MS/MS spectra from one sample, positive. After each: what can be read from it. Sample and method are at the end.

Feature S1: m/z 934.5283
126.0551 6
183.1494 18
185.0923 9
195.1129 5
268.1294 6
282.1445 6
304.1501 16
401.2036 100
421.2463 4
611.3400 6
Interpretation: Unknown. It comes off at 2.8 min.

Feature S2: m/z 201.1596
81.0699 5 C6H9+
95.0854 4 C7H11+
114.1277 54 C7H16N+ loss of C3H5NO2
119.0855 32 C9H11+ loss of CH10N2O2
128.1433 4 C8H18N+ loss of C2H3NO2
131.9743 5
157.1015 6
157.1337 9 C8H17N2O+ loss of C2H4O
183.1491 23 C10H19N2O+ loss of H2O
201.1597 100 C10H21N2O2+ precursor
Interpretation: The ion is C10H21N2O2+. It comes off at 3.0 min.

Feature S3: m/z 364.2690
81.0699 27 C6H9+
95.0857 55 C7H11+
125.0963 29 C8H13O+
135.1168 37 C10H15+
153.1277 28 C10H17O+
159.1018 77 C8H15O3+
171.1020 56 C9H15O3+
181.1224 33 C11H17O2+
275.2003 34 C18H27O2+ loss of H11NO4
293.2107 100 C18H29O3+ loss of H9NO3
Interpretation: C18H38NO6+; most likely C18H34O6 as [M+NH4]+. No structure assigned. Likely class: Fatty Acyls. It comes off at 3.1 min.

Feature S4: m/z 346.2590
81.0700 18 C6H9+
95.0856 15 C7H11+
107.0856 24 C8H11+
109.1012 43 C8H13+
125.0960 15 C8H13O+
155.1067 37 C9H15O2+
173.1174 100 C9H17O3+
189.1124 15 C9H17O4+
195.1382 14
275.2003 49 C18H27O2+ loss of H9NO3
Interpretation: C18H36NO5+; most likely C18H32O5 as [M+NH4]+. No structure assigned. Likely class: Fatty Acyls. It comes off at 3.3 min.

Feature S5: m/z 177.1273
79.0544 9 C6H7+ loss of C6H10O
81.0701 15 C6H9+ loss of C6H8O
91.0543 10 C7H7+ loss of C5H10O
93.0699 22 C7H9+ loss of C5H8O
117.0699 12 C9H9+ loss of C3H8O
131.0856 15 C10H11+ loss of C2H6O
133.1013 24 C10H13+ loss of C2H4O
149.1326 16 C11H17+ loss of CO
159.1170 39 C12H15+ loss of H2O
177.1275 100 C12H17O+ precursor
Interpretation: The ion is C12H17O+. It comes off at 3.5 min.

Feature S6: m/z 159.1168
81.0700 4 C6H9+ loss of C6H6
91.0544 7 C7H7+ loss of C5H8
95.0856 4 C7H11+ loss of C5H4
102.0914 2
105.0700 8 C8H9+ loss of C4H6
114.0547 8
117.0699 27 C9H9+ loss of C3H6
128.9510 2
131.0856 33 C10H11+ loss of C2H4
159.1170 100 C12H15+ precursor
Interpretation: The ion is C12H15+. It comes off at 3.8 min.

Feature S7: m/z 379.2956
125.0961 7 C8H13O+
192.1748 21 C13H22N+
209.2015 21 C13H25N2+
246.1862 7 C16H24NO+
263.2119 29 C16H27N2O+
264.1956 12 C16H26NO2+
281.2217 10 C16H29N2O2+ loss of C6H10O
343.2747 25 C22H35N2O+ loss of 2 H2O
361.2857 29 C22H37N2O2+ loss of H2O
379.2959 100 C22H39N2O3+ precursor
Interpretation: The ion is C22H39N2O3+. It comes off at 4.0 min.

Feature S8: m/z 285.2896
86.0966 49 C5H12N+
95.0857 4 C7H11+
103.1230 4 C5H15N2+
109.1014 3 C8H13+
183.1746 5 C12H23O+
240.2324 72 C15H30NO+ loss of C2H7N
268.2634 17 C17H34NO+ loss of NH3
285.2899 100 C17H37N2O+ precursor
Interpretation: Level 3: related to the [M+H]+ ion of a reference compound, CCCCCCCCCC(=O)NCCCCCN, with +C2H4 (+28.0313 Da). 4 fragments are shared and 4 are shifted. So [M+H]+ of C17H36N2O. Likely change: C2H4 more (chain two carbons longer, or two methyls). The scaffold is a hypothesis. It comes off at 4.0 min.

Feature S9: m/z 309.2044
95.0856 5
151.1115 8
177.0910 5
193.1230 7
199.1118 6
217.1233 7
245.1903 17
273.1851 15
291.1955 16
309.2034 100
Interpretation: Unassigned. It comes off at 4.0 min.

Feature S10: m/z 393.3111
97.1013 13 C7H13+
125.0962 13 C8H13O+
206.1905 41 C14H24N+
223.2172 34 C14H27N2+
277.2275 23 C17H29N2O+
278.2115 12 C17H28NO2+
295.2378 10 C17H31N2O2+ loss of C6H10O
357.2904 34 C23H37N2O+ loss of 2 H2O
375.3012 25 C23H39N2O2+ loss of H2O
393.3116 100 C23H41N2O3+ precursor
Interpretation: The ion is C23H41N2O3+. It comes off at 4.1 min.

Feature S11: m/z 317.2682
81.0701 79 C6H9+
83.0857 81 C6H11+
95.0857 71 C7H11+
97.1014 100 C7H13+
109.1012 66 C8H13+
111.1169 50 C8H15+
123.1168 31 C9H15+
133.1011 40 C10H13+
245.2261 56 C18H29+ loss of H8O4
263.2366 44 C18H31O+ loss of 3 H2O
Interpretation: C18H37O4+; most likely C18H36O4 as [M+H]+. No structure assigned. It comes off at 4.7 min.

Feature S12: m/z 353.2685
81.0701 50 C6H9+
93.0699 38 C7H9+
95.0856 57 C7H11+
107.0856 31 C8H11+
121.1012 37 C9H13+
135.1169 32 C10H15+
149.1325 29 C11H17+
243.2106 46 C18H27+
261.2212 100 C18H29O+ loss of C3H8O3
336.3175 35
Interpretation: C21H36O4, seen as [M+H]+: MG 18:3. It comes off at 4.8 min.

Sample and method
Sample origin: Homo sapiens
MS platform: Q Exactive
Study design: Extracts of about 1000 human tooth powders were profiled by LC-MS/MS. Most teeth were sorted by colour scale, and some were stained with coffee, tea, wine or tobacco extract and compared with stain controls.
Clinical group: no disease reported
Method: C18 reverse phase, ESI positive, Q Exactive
Material: tooth powder
Extract: methanol-water (1:1)
Project: phase2 1000 teeth
